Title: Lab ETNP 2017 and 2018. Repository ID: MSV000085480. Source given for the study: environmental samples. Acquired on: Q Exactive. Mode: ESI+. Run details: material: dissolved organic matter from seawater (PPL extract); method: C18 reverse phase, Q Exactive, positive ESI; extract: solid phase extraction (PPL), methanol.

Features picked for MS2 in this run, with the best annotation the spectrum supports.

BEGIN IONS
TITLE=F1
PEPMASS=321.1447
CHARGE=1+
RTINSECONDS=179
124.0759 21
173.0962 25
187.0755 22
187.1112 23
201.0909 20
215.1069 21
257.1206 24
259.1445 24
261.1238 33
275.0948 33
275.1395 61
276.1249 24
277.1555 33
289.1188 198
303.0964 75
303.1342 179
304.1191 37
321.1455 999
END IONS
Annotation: The ion is C16H21N2O5+.
Peaks:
m/z 321.1455 C16H21N2O5+ precursor
m/z 304.1191 C16H18NO5+ (NH3 lost)
m/z 303.1342 C16H19N2O4+ (H2O lost)
m/z 289.1188 C15H17N2O4+ (CH4O lost)
m/z 277.1555 C15H21N2O3+ (CO2 lost)
m/z 275.1395 C15H19N2O3+ (CH2O2 lost)
m/z 261.1238 C14H17N2O3+ (C2H4O2 lost)
m/z 259.1445 C15H19N2O2+ (CH2O3 lost)
m/z 215.1069 C14H15O2+ (C2H6N2O3 lost)
m/z 201.0909 C13H13O2+ (C3H8N2O3 lost)
m/z 187.1112 C13H15O+ (C3H6N2O4 lost)
m/z 187.0755 C12H11O2+ (C4H10N2O3 lost)
m/z 173.0962 C12H13O+ (C4H8N2O4 lost)
m/z 124.0759 C7H10NO+ (C9H11NO4 lost)

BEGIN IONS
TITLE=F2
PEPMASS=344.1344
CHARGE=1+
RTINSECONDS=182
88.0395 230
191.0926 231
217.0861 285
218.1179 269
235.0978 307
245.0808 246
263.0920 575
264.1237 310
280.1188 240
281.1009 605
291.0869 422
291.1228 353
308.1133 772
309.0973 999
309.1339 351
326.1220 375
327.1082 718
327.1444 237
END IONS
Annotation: The ion is C15H22NO8+.
Peaks:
m/z 327.1082 C15H19O8+ (NH3 lost)
m/z 309.0973 C15H17O7+ (H2O + NH3 lost)
m/z 308.1133 C15H18NO6+ (2 H2O lost)
m/z 291.0869 C15H15O6+ (2 H2O + NH3 lost)
m/z 280.1188 C14H18NO5+ (CH2O2 + H2O lost)
m/z 264.1237 C14H18NO4+ (CH4O4 lost)
m/z 263.0920 C14H15O5+ (CH7NO3 lost)
m/z 245.0808 C14H13O4+ (CH9NO4 lost)
m/z 235.0978 C13H15O4+ (C2H7NO4 lost)
m/z 218.1179 C13H16NO2+ (C2H6O6 lost)
m/z 217.0861 C13H13O3+ (C2H9NO5 lost)
m/z 191.0926 C8H15O5+ (C7H7NO3 lost)
m/z 88.0395 C3H6NO2+

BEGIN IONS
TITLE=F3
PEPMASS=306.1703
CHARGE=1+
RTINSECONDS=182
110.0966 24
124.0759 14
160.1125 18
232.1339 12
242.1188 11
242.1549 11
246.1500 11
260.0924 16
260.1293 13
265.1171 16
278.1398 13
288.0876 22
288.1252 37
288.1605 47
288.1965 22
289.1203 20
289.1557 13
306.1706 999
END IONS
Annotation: The ion is C17H24NO4+.
Peaks:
m/z 306.1706 C17H24NO4+ precursor
m/z 288.1605 C17H22NO3+ (H2O lost)
m/z 278.1398 C15H20NO4+ (C2H4 lost)
m/z 260.1293 C15H18NO3+ (C2H6O lost)
m/z 246.1500 C15H20NO2+ (C2H4O2 lost)
m/z 242.1549 C16H20NO+ (CH2O2 + H2O lost)
m/z 242.1188 C15H16NO2+ (C2H8O2 lost)
m/z 232.1339 C14H18NO2+ (C3H6O2 lost)
m/z 160.1125 C11H14N+ (C6H10O4 lost)
m/z 124.0759 C7H10NO+ (C10H14O3 lost)
m/z 110.0966 C7H12N+ (C10H12O4 lost)

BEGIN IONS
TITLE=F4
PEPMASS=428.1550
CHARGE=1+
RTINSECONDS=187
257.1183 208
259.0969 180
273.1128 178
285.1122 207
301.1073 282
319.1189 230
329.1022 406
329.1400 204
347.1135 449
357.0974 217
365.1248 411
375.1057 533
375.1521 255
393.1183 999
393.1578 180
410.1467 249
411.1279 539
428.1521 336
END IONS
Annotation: The ion is C19H26NO10+.
Peaks:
m/z 428.1521 C19H26NO10+ precursor
m/z 411.1279 C19H23O10+ (NH3 lost)
m/z 393.1183 C19H21O9+ (H2O + NH3 lost)
m/z 375.1521 C16H25NO9+•
m/z 365.1248 C18H21O8+ (CH5NO2 lost)
m/z 357.0974 C19H17O7+ (H9NO3 lost)
m/z 347.1135 C18H19O7+ (CH7NO3 lost)
m/z 329.1022 C18H17O6+ (CH9NO4 lost)
m/z 319.1189 C17H19O6+ (C2H7NO4 lost)
m/z 301.1073 C17H17O5+ (C2H9NO5 lost)
m/z 285.1122 C17H17O4+ (C2H9NO6 lost)
m/z 273.1128 C16H17O4+ (C3H9NO6 lost)
m/z 259.0969 C15H15O4+ (C4H11NO6 lost)
m/z 257.1183 C16H17O3+ (C3H9NO7 lost)

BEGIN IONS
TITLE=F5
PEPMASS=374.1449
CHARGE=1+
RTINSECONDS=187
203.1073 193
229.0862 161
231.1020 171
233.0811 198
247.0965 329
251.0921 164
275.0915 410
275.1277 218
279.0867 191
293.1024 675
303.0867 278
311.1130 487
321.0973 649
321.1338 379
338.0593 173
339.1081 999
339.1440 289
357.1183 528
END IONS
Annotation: The ion is C16H24NO9+.
Peaks:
m/z 357.1183 C16H21O9+ (NH3 lost)
m/z 339.1081 C16H19O8+ (H2O + NH3 lost)
m/z 321.0973 C16H17O7+ (2 H2O + NH3 lost)
m/z 311.1130 C15H19O7+ (CH5NO2 lost)
m/z 303.0867 C16H15O6+ (H9NO3 lost)
m/z 293.1024 C15H17O6+ (CH7NO3 lost)
m/z 279.0867 C14H15O6+ (C2H9NO3 lost)
m/z 275.0915 C15H15O5+ (CH9NO4 lost)
m/z 251.0921 C13H15O5+ (C3H9NO4 lost)
m/z 247.0965 C14H15O4+ (C2H9NO5 lost)
m/z 233.0811 C13H13O4+ (C3H11NO5 lost)
m/z 231.1020 C14H15O3+ (C2H9NO6 lost)
m/z 229.0862 C14H13O3+ (C2H11NO6 lost)
m/z 203.1073 C13H15O2+ (C3H9NO7 lost)

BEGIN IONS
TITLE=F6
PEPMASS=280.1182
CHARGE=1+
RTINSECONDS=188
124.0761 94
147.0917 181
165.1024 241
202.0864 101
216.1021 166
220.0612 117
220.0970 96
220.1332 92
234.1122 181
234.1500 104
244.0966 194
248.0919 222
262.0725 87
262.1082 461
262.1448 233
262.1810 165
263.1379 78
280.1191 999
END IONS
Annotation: The ion is C14H18NO5+.
Peaks:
m/z 280.1191 C14H18NO5+ precursor
m/z 262.1082 C14H16NO4+ (H2O lost)
m/z 248.0919 C13H14NO4+ (CH4O lost)
m/z 244.0966 C14H14NO3+ (2 H2O lost)
m/z 234.1122 C13H16NO3+ (CH2O2 lost)
m/z 220.0970 C12H14NO3+ (C2H4O2 lost)
m/z 220.0612 C11H10NO4+ (C3H8O lost)
m/z 216.1021 C13H14NO2+ (CH2O2 + H2O lost)
m/z 202.0864 C12H12NO2+ (C2H6O3 lost)
m/z 124.0761 C7H10NO+ (C7H8O4 lost)

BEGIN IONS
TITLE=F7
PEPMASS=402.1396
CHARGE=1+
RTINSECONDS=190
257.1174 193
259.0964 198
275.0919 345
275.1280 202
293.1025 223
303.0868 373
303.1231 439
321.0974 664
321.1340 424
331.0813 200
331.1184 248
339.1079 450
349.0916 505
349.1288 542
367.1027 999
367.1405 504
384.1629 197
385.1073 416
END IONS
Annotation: Ion C17H24NO10+, likely [M+NH4]+ of C17H20O10; structure open.
Peaks:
m/z 367.1027 C17H19O9+ (H2O + NH3 lost)
m/z 349.0916 C17H17O8+ (2 H2O + NH3 lost)
m/z 339.1079 C16H19O8+ (CH5NO2 lost)
m/z 331.0813 C17H15O7+ (H9NO3 lost)
m/z 321.0974 C16H17O7+ (CH7NO3 lost)
m/z 303.0868 C16H15O6+ (CH9NO4 lost)
m/z 293.1025 C15H17O6+ (C2H7NO4 lost)
m/z 275.1280 C16H19O4+ (CH5NO6 lost)
m/z 275.0919 C15H15O5+ (C2H9NO5 lost)
m/z 259.0964 C15H15O4+ (C2H9NO6 lost)
m/z 257.1174 C16H17O3+ (CH7NO7 lost)

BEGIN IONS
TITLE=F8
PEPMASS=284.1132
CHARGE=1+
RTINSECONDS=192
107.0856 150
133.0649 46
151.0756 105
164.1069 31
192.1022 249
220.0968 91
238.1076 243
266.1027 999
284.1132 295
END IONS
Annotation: The ion is C13H18NO6+.
Peaks:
m/z 284.1132 C13H18NO6+ precursor
m/z 266.1027 C13H16NO5+ (H2O lost)
m/z 238.1076 C12H16NO4+ (CH2O2 lost)
m/z 220.0968 C12H14NO3+ (CH2O2 + H2O lost)
m/z 192.1022 C11H14NO2+ (C2H4O4 lost)
m/z 151.0756 C9H11O2+ (C4H7NO4 lost)
m/z 133.0649 C9H9O+ (C4H9NO5 lost)
m/z 107.0856 C8H11+ (C5H7NO6 lost)

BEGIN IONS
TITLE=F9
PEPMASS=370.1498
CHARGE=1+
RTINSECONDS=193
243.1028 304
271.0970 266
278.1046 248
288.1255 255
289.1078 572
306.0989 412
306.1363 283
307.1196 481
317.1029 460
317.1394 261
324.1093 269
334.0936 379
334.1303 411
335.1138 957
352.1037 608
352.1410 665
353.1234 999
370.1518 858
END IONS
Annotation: The ion is C17H24NO8+.
Peaks:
m/z 370.1518 C17H24NO8+ precursor
m/z 353.1234 C17H21O8+ (NH3 lost)
m/z 335.1138 C17H19O7+ (H2O + NH3 lost)
m/z 324.1093 C15H18NO7+ (C2H6O lost)
m/z 317.1029 C17H17O6+ (2 H2O + NH3 lost)
m/z 289.1078 C16H17O5+ (CH7NO3 lost)
m/z 271.0970 C16H15O4+ (CH9NO4 lost)
m/z 243.1028 C15H15O3+ (C2H9NO5 lost)

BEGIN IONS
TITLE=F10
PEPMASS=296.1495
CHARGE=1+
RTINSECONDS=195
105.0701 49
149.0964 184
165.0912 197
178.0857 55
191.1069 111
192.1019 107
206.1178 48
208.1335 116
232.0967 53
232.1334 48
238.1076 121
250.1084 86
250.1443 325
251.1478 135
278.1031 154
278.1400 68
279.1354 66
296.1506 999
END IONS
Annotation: Ion C15H22NO5+, likely [M+H]+ of C15H21NO5; structure open.
Peaks:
m/z 296.1506 C15H22NO5+ precursor
m/z 278.1400 C15H20NO4+ (H2O lost)
m/z 250.1443 C14H20NO3+ (CH2O2 lost)
m/z 250.1084 C13H16NO4+ (C2H6O lost)
m/z 238.1076 C12H16NO4+ (C3H6O lost)
m/z 232.1334 C14H18NO2+ (CH2O2 + H2O lost)
m/z 232.0967 C13H14NO3+ (C2H8O2 lost)
m/z 208.1335 C12H18NO2+ (C3H4O3 lost)
m/z 206.1178 C12H16NO2+ (C3H6O3 lost)
m/z 192.1019 C11H14NO2+ (C4H8O3 lost)
m/z 191.1069 C12H15O2+ (C3H7NO3 lost)
m/z 178.0857 C10H12NO2+ (C5H10O3 lost)
m/z 165.0912 C10H13O2+ (C5H9NO3 lost)
m/z 149.0964 C10H13O+ (C5H9NO4 lost)
m/z 105.0701 C8H9+ (C7H13NO5 lost)

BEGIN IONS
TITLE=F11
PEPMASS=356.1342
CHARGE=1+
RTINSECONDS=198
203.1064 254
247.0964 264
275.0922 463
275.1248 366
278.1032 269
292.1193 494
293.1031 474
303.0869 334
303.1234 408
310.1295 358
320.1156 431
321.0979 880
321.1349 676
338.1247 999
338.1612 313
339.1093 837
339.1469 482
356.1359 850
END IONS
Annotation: The ion is C16H22NO8+.
Peaks:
m/z 356.1359 C16H22NO8+ precursor
m/z 338.1247 C16H20NO7+ (H2O lost)
m/z 321.0979 C16H17O7+ (H2O + NH3 lost)
m/z 310.1295 C15H20NO6+ (CH2O2 lost)
m/z 303.0869 C16H15O6+ (2 H2O + NH3 lost)
m/z 293.1031 C15H17O6+ (CH5NO2 lost)
m/z 292.1193 C15H18NO5+ (CH2O2 + H2O lost)
m/z 278.1032 C14H16NO5+ (C2H6O3 lost)
m/z 275.0922 C15H15O5+ (CH7NO3 lost)
m/z 247.0964 C14H15O4+ (C2H7NO4 lost)
m/z 203.1064 C13H15O2+ (C3H7NO6 lost)

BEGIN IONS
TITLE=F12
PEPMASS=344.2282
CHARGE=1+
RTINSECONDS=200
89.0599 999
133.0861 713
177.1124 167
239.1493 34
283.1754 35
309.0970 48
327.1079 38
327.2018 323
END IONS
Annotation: C14H30O8, seen as [M+NH4]+; assigned to heptaethylene glycol, OCCOCCOCCOCCOCCOCCOCCO. Likely class: Organooxygen compounds.
Structure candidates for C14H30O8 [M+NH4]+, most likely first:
0.95 heptaethylene glycol, OCCOCCOCCOCCOCCOCCOCCO
0.05 none of these
Peaks:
m/z 327.2018 C14H31O8+ (NH3 lost)
m/z 177.1124 C8H17O4+ (piece *CCOCCOCCOCCO)
m/z 133.0861 C6H13O3+ (piece *CCOCCOCCO)
m/z 89.0599 C4H9O2+ (piece *CCOCCO)
